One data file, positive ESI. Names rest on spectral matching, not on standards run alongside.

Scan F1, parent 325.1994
275.1629; 100% = C17H23O3+ (loss of CH6O2) | 307.1890; 99% = C18H27O4+ (loss of H2O) | 127.0747; 55% = C7H11O2+ (loss of C11H18O3) | 257.1524; 37% = C17H21O2+ (loss of CH8O3) | 247.1682; 33% = C16H23O2+ (loss of C2H6O3) | 179.1058; 32% = C11H15O2+ (loss of C7H14O3) | 181.1214; 28% = C11H17O2+ (loss of C7H12O3) | 229.1577; 26% = C16H21O+ (loss of C2H8O4) | 293.1734; 25% = C17H25O4+ (loss of CH4O) | 289.1787; 18% = C18H25O3+ (loss of 2 H2O) | 279.1941; 17% = C17H27O3+ (loss of CH2O2) | 261.1837; 15% = C17H25O2+ (loss of CH2O2 + H2O) | 325.1999; 15% = C18H29O5+ (precursor) | 123.0434; 15% = C7H7O2+ | 155.0696; 13% = C8H11O3+ (loss of C10H18O2) | 95.0485; 8% = C6H7O+ | 151.1111; 7% = C10H15O+ (loss of C8H14O4) | 223.0743; 6% | 173.0802; 5% = C8H13O4+ (loss of C10H16O) | 85.0641; 5% = C5H9O+ | 251.1629; 4% = C15H23O3+ (loss of C3H6O2) | 233.0586; 4% | 187.1473; 4% | 123.1162; 4% | 233.1521; 3% | 251.1055; 3% | 251.0693; 3% | 201.1628; 2%
Assignment: The ion is C18H29O5+. Confidence 1.00. Eluted at 9.3 min.

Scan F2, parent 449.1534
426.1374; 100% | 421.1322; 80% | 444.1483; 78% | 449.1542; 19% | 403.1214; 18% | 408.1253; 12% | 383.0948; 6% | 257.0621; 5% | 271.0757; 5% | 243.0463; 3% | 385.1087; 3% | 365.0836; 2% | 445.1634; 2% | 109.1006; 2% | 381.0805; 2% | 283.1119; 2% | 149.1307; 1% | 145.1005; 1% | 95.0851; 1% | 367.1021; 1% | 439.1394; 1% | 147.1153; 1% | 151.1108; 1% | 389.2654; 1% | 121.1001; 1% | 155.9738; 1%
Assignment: No confident match or formula. Eluted at 9.5 min.

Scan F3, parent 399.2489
199.0722; 100% = C6H16O5P+ | 101.0955; 30% = C6H13O+ | 143.0098; 23% = C2H8O5P+ | 83.0850; 18% = C6H11+ | 299.1604; 16% = C12H28O6P+ (loss of C6H12O) | 57.0695; 14% = C4H9+ | 98.9836; 9% = H4O4P+ | 200.0756; 6% | 124.9993; 6% = C2H6O4P+ | 55.0538; 5% | 243.0982; 4% = C8H20O6P+ (loss of C10H20O) | 142.1220; 2% | 300.1643; 2% | 225.0875; 2% = C8H18O5P+ (loss of C10H22O2) | 102.0988; 2% | 59.0487; 2% = C3H7O+ | 84.0883; 1%
Assignment: Putatively Tri(butoxyethyl)phosphate (C18H39O7P, [M+H]+): CCCCOCCOP(=O)(OCCOCCCC)OCCOCCCC. Belongs to Organic acids and derivatives > Organic phosphoric acids and derivatives. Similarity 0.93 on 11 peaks. Eluted at 9.6 min.

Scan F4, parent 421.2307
421.2307; 100% = C18H39NaO7P+ (precursor) | 321.1423; 75% = C12H27NaO6P+ (loss of C6H12O) | 146.9812; 38% = C2H5NaO4P+ | 221.0540; 17% = C6H15NaO5P+ | 203.0436; 11% = C6H13NaO4P+ | 322.1456; 9% | 141.0878; 1% | 164.9917; 1% | 222.0572; 1%
Assignment: Likely formula C18H39O7P ([M+Na]+, ion C18H39NaO7P+). Class: Organic phosphoric acids and derivatives. Confidence 1.00. Eluted at 9.6 min.
Chance of each structure for C18H39O7P [M+Na]+: Tri(butoxyethyl)phosphate, CCCCOCCOP(=O)(OCCOCCCC)OCCOCCCC 17% | not listed 83%

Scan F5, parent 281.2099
281.2101; 100% = C17H29O3+ (precursor) | 195.1373; 50% = C12H19O2+ (loss of C5H10O) | 263.1996; 29% = C17H27O2+ (loss of H2O) | 123.1163; 8% = C9H15+ (loss of C8H14O3) | 203.1787; 6% = C15H23+ (loss of C2H6O3) | 207.1372; 5% = C13H19O2+ (loss of C4H10O) | 183.1373; 4% = C11H19O2+ (loss of C6H10O) | 245.1891; 4% = C17H25O+ (loss of 2 H2O) | 196.1406; 3% | 264.2029; 3% | 69.0695; 2% = C5H9+ | 95.0850; 2% = C7H11+ (loss of C10H18O3) | 165.0904; 2% = C10H13O2+ (loss of C7H16O) | 113.0956; 2% = C7H13O+ (loss of C10H16O2) | 181.1216; 2% = C11H17O2+ (loss of C6H12O) | 147.1162; 1% | 135.1163; 1% | 153.0905; 1% | 119.0849; 1% | 167.1061; 1% | 193.1217; 1% | 165.1268; 1% | 109.1005; 1% | 81.0694; 1% | 161.1320; 1% | 221.1527; 1% | 235.2049; 1% | 121.1007; 1%
Assignment: The ion is C17H29O3+. Confidence 1.00. Eluted at 9.6 min.

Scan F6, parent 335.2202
183.1008; 100% = C10H15O3+ (loss of C10H16O) | 165.0903; 35% = C10H13O2+ (loss of C10H18O2) | 193.0851; 27% = C11H13O3+ (loss of C9H18O) | 335.2180; 16% = C20H31O4+ (precursor) | 137.0955; 8% = C9H13O+ (loss of C11H18O3) | 123.0798; 7% = C8H11O+ | 221.1528; 4% = C14H21O2+ (loss of C6H10O2) | 147.0799; 3% | 175.0746; 3% | 151.1112; 2% | 121.1007; 2% | 169.0852; 2% | 151.0748; 2% | 299.1997; 2% | 211.0959; 2% | 109.1006; 2% | 123.1161; 2% | 317.2084; 1% | 119.0849; 1%
Assignment: Likely formula C20H30O4 ([M+H]+, ion C20H31O4+). Confidence 0.76. Eluted at 9.6 min.

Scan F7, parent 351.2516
333.2412; 100% = C21H33O3+ (loss of H2O) | 283.2047; 75% = C20H27O+ (loss of CH8O3) | 301.2151; 61% = C20H29O2+ (loss of CH6O2) | 351.2520; 56% = C21H35O4+ (precursor) | 315.2307; 27% = C21H31O2+ (loss of 2 H2O) | 201.1631; 24% = C15H21+ (loss of C6H14O4) | 319.2256; 23% = C20H31O3+ (loss of CH4O) | 273.2204; 23% = C19H29O+ (loss of C2H6O3) | 123.1164; 18% = C9H15+ | 241.1943; 18% = C18H25+ (loss of C3H10O4) | 195.1736; 16% = C13H23O+ (loss of C8H12O3) | 213.1269; 15% | 261.1840; 15% = C17H25O2+ (loss of C4H10O2) | 167.1425; 15% = C11H19O+ (loss of C10H16O3) | 185.1165; 12% = C10H17O3+ (loss of C11H18O) | 171.1009; 10% = C9H15O3+ (loss of C12H20O) | 121.1007; 10% = C9H13+ | 229.1578; 9% | 181.1216; 9% = C11H17O2+ (loss of C10H18O2) | 255.2098; 9% = C19H27+ (loss of C2H8O4) | 201.1267; 9% | 149.1319; 9% = C11H17+ | 191.1788; 8% = C14H23+ (loss of C7H12O4) | 334.2445; 8% | 109.1007; 8% = C8H13+ | 205.1579; 8% = C14H21O+ (loss of C7H14O3) | 187.1474; 8% = C14H19+ (loss of C7H16O4) | 219.1736; 7% = C15H23O+ (loss of C6H12O3)
Assignment: The ion is C21H35O4+. Confidence 1.00. Eluted at 10.0 min.

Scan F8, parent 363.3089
71.0850; 100% = C5H11+ | 59.0494; 33% = C3H7O+ | 117.0903; 28% = C6H13O2+ | 57.0702; 25% = C4H9+ | 113.1318; 8% = C8H17+ | 97.1005; 7% = C7H13+ | 89.0591; 7% | 85.1006; 5% = C6H13+ | 83.0850; 5% = C6H11+ | 57.0674; 5% | 72.0883; 4% | 59.0464; 4% | 133.0853; 4% | 69.0694; 4% | 101.0953; 3% | 111.1161; 3% | 57.0338; 2% | 195.1219; 2% | 109.1006; 2% | 118.0935; 2% | 345.2758; 2% | 99.0795; 2% | 171.1729; 2% | 175.1318; 2% | 107.0693; 1% | 135.1156; 1% | 149.1311; 1% | 95.0846; 1%
Assignment: Likely formula C20H42O5 ([M+H]+, ion C20H43O5+). Class: Organooxygen compounds. Confidence 0.99. Eluted at 10.1 min.
Chance of each structure for C20H42O5 [M+H]+: CCCCC(CC)COCC(C)OCC(C)OCC(C)OCC(C)O 24% | CCCCCCCCOCC(C)OCC(C)OCC(C)OCC(C)O 18% | CCCCC(CC)COC(C)COC(C)COC(C)COC(C)CO 6% | 3,6,9,12-Tetraoxatetracosan-1-ol, CCCCCCCCCCCCOCCOCCOCCOCCO 6% | 2-[2-[2-(2-octoxypropoxy)propoxy]propoxy]propan-1-ol, CCCCCCCCOC(C)COC(C)COC(C)COC(C)CO 5% | not listed 41%

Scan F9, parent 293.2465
275.2358; 100% = C19H31O+ (loss of H2O) | 293.2462; 55% = C19H33O2+ (precursor) | 257.2254; 18% = C19H29+ (loss of 2 H2O) | 155.1061; 14% = C9H15O2+ (loss of C10H18) | 123.1163; 11% = C9H15+ (loss of C10H18O2) | 149.1319; 9% = C11H17+ (loss of C8H16O2) | 201.1629; 9% | 203.1787; 8% = C15H23+ (loss of C4H10O2) | 167.1424; 6% = C11H19O+ (loss of C8H14O) | 179.1424; 6% = C12H19O+ (loss of C7H14O) | 127.1111; 5% = C8H15O+ (loss of C11H18O) | 113.0955; 5% = C7H13O+ (loss of C12H20O) | 109.1006; 4% | 219.1755; 3% | 191.1787; 3% | 181.1577; 3% | 205.1579; 2% | 187.1473; 2% | 95.0850; 2% | 217.1942; 2% | 99.0798; 2% | 276.2389; 2% | 139.1111; 2% | 193.1579; 2% | 121.1006; 2% | 161.1317; 2% | 147.1164; 1% | 195.1739; 1%
Assignment: Likely formula C19H32O2 ([M+H]+, ion C19H33O2+). Confidence 0.90. Eluted at 10.2 min.

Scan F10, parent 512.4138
89.0591; 100% = C4H9O2+ | 133.0852; 86% = C6H13O3+ | 177.1113; 22% = C8H17O4+ | 85.1004; 16% = C6H13+ | 71.0856; 14% = C5H11+ | 107.0698; 8% = C4H11O3+ | 87.0437; 6% = C4H7O2+ | 130.0852; 5% | 372.0828; 4% | 257.2476; 4% | 336.0402; 4% | 450.5475; 4% | 463.2596; 4% | 57.0701; 4% | 146.1044; 4% | 86.1217; 4% | 60.0794; 4% | 63.8847; 3% | 404.2514; 3%
Assignment: Likely formula C26H54O8 ([M+NH4]+, ion C26H58NO8+). Class: Organooxygen compounds. Confidence 0.92. Eluted at 10.9 min.
Chance of each structure for C26H54O8 [M+NH4]+: Dodecylheptaglycol, CCCCCCCCCCCCOCCOCCOCCOCCOCCOCCOCCO 32% | CCCCCCCCCCC(C)OCCOCCOCCOCCOCCOCCOCCO (in silico) 4% | not listed 64%

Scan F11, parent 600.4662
89.0592; 100% = C4H9O2+ | 133.0854; 85% = C6H13O3+ | 177.1116; 25% = C8H17O4+ | 85.1007; 18% = C6H13+ | 71.0851; 18% = C5H11+ | 117.0905; 9% = C6H13O2+ | 107.0697; 9% = C4H11O3+ | 57.0701; 7% = C4H9+ | 73.0644; 7% = C4H9O+ | 87.0435; 6% = C4H7O2+ | 130.0858; 4% | 257.2461; 4% = C16H33O2+ | 169.1950; 4% = C12H25+ | 97.1006; 4% = C7H13+ | 131.0694; 4% = C6H11O3+ | 99.1164; 3% = C7H15+ | 111.1165; 3% = C8H15+ | 113.1318; 3% = C8H17+ | 221.1389; 2% | 149.1167; 2% | 151.0960; 2% | 135.1012; 2% = C6H15O3+ | 301.2760; 2% | 239.1499; 1% | 213.2222; 1% | 283.1743; 1% = C12H27O7+ | 175.0957; 1% = C8H15O4+ | 83.0852; 1% = C6H11+
Assignment: [M+NH4]+, C30H62O10, CCCCCCCCCCCCOCCOCCOCCOCCOCCOCCOCCOCCOCCO, Polidocanol [level 2] Branching and double-bond position are not determined by this spectrum. (Organic oxygen compounds / Organooxygen compounds). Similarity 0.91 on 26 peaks. Eluted at 11.0 min.

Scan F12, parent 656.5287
89.0591; 100% | 133.0853; 80% | 177.1114; 26% | 71.0851; 20% = C5H11+ | 85.1007; 19% = C6H13+ | 107.0695; 11% = C4H11O3+ | 97.1002; 8% = C7H13+ | 87.0433; 8% = C4H7O2+ | 117.0901; 8% = C6H13O2+ | 57.0701; 7% = C4H9+ | 111.1159; 6% = C8H15+ | 73.0644; 5% = C4H9O+ | 152.0204; 4% | 109.1004; 3% | 83.0850; 3% | 343.1848; 3% | 113.1316; 3% | 85.9440; 3% | 147.9934; 3% | 467.3748; 3% | 610.6985; 3% | 610.7974; 3% | 471.8411; 3% | 191.9741; 3% | 349.4298; 3% | 72.0962; 3%
Assignment: Likely formula C34H70O10 ([M+NH4]+, ion C34H74NO10+). Class: Organooxygen compounds. Confidence 0.95. Eluted at 11.1 min.
Chance of each structure for C34H70O10 [M+NH4]+: CCCCCCCCCCCCCCCCOCCOCCOCCOCCOCCOCCOCCOCCOCCO 57% | not listed 43%

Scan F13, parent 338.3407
338.3406; 100% = C22H44NO+ (precursor) | 303.3036; 44% = C22H39+ (loss of H2O + NH3) | 321.3140; 41% = C22H41O+ (loss of NH3) | 97.1007; 33% = C7H13+ | 83.0851; 26% = C6H11+ | 135.1164; 22% = C10H15+ | 111.1163; 21% = C8H15+ | 114.0908; 19% = C6H12NO+ | 149.1320; 18% = C11H17+ (loss of C11H27NO) | 95.0851; 18% = C7H11+ | 109.1006; 17% = C8H13+ | 128.1065; 16% = C7H14NO+ | 121.1007; 13% = C9H13+ | 163.1476; 13% = C12H19+ (loss of C10H25NO) | 81.0694; 12% = C6H9+ | 123.1163; 12% = C9H15+ | 142.1222; 12% = C8H16NO+ (loss of C14H28) | 100.0752; 12% = C5H10NO+ | 69.0695; 11% | 156.1378; 10% = C9H18NO+ (loss of C13H26) | 111.0799; 10% = C7H11O+ | 125.0956; 9% = C8H13O+ | 177.1634; 9% = C13H21+ (loss of C9H23NO) | 71.0851; 9% | 125.1320; 9% = C9H17+ | 139.1113; 8% = C9H15O+ (loss of C13H29N) | 85.1007; 8% = C6H13+ | 170.1534; 8% = C10H20NO+ (loss of C12H24)
Assignment: Lipid FA 22:1 amide (C22H43NO, [M+H]+), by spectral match. Compound class: fatty acid amide. Eluted at 11.5 min.

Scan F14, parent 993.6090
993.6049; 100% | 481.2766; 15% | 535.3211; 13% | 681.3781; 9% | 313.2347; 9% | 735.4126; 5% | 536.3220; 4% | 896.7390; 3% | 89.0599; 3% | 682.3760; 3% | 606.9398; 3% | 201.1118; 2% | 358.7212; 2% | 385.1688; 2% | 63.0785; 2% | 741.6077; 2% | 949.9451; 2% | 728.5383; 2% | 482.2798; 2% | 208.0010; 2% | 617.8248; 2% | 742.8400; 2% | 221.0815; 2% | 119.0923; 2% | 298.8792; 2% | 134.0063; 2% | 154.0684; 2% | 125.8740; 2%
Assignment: Unassigned. Eluted at 11.5 min.

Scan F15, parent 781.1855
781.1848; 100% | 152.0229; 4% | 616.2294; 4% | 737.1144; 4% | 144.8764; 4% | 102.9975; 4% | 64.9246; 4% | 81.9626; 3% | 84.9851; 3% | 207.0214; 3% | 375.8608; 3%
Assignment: Unknown. Eluted at 11.7 min.

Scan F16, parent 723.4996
691.4730; 100% = C38H68NaO9+ (loss of CH4O) | 505.3483; 46% = C28H50NaO6+ | 435.2329; 29% = C22H36NaO7+ | 211.0933; 29% = C9H16NaO4+ | 723.4907; 28% = C39H72NaO10+ (precursor) | 535.3942; 17% = C30H56NaO6+ (loss of C9H16O4) | 503.3735; 16% | 481.3873; 15% = C29H53O5+ | 467.2573; 13% | 209.1152; 7% | 241.1407; 7% = C11H22NaO4+ | 483.3720; 5% | 664.9698; 5% | 249.1107; 5% = C14H17O4+ | 301.9249; 4% | 138.9516; 4% | 119.0241; 4% | 334.1015; 3% | 330.2062; 3% | 473.1692; 3% | 549.5057; 3% | 168.2173; 3% | 284.1777; 3% | 91.8580; 3% | 194.9701; 3% | 195.1336; 3% | 278.2339; 3% | 183.9245; 3%
Assignment: Likely formula C39H72O10 ([M+Na]+, ion C39H72NaO10+). Class: Glycerolipids. Confidence 0.91. Eluted at 11.8 min.

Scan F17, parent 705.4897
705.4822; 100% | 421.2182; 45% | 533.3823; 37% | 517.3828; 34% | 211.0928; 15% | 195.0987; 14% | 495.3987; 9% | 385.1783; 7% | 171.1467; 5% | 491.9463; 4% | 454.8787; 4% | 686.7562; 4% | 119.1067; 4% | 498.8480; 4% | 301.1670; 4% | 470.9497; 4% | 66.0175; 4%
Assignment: No confident match or formula. Eluted at 11.8 min.

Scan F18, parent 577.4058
577.4077; 100% = C32H58NaO7+ (precursor) | 195.0985; 48% = C9H16NaO3+ | 321.1666; 38% = C16H26NaO5+ | 489.3524; 32% = C28H50NaO5+ (loss of C4H8O2) | 383.3135; 30% = C23H43O4+ (loss of C9H15NaO3) | 405.2238; 23% = C21H34NaO6+ (loss of C11H24O) | 467.3716; 15% = C28H51O5+ (loss of C4H7NaO2) | 405.2960; 11% = C23H42NaO4+ (loss of C9H16O3) | 458.3329; 9% | 109.1011; 7% = C8H13+ | 447.3071; 7% = C25H44NaO5+ (loss of C7H14O2) | 299.1844; 6% = C16H27O5+ | 245.1507; 6% = C14H22NaO2+ | 246.1546; 6% | 293.2086; 4% | 161.0948; 4% = C11H13O+ | 142.9379; 3% | 197.8315; 3% | 239.2358; 3% = C16H31O+ | 206.9354; 3% | 153.0523; 3% = C6H10NaO3+ | 277.6918; 3% | 87.9058; 3% | 426.2039; 3% | 173.1162; 3% = C9H17O3+ | 435.0107; 3% | 451.3982; 3% | 176.2041; 3%
Assignment: Likely formula C32H58O7 ([M+Na]+, ion C32H58NaO7+). Class: Glycerolipids. Confidence 0.95. Eluted at 11.8 min.

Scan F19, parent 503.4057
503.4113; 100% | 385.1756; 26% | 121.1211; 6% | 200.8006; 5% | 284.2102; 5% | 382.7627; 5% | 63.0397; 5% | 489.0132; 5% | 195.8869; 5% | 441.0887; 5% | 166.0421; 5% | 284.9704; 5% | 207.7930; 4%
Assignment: Unassigned. Eluted at 11.9 min.

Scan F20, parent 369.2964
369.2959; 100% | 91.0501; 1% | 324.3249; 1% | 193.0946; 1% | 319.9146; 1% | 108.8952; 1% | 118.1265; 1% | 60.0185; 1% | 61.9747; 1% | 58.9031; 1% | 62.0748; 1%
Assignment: Unknown. Eluted at 12.5 min.

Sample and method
Source given for the study: environmental samples
Mass spectrometer: LTQ Orbitrap Elite
Setting: coastal air
Material: aerosol
Latitude and longitude as deposited: 32.54 N, 117.12 W
Method: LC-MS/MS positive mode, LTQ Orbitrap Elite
Site: Border Field
Data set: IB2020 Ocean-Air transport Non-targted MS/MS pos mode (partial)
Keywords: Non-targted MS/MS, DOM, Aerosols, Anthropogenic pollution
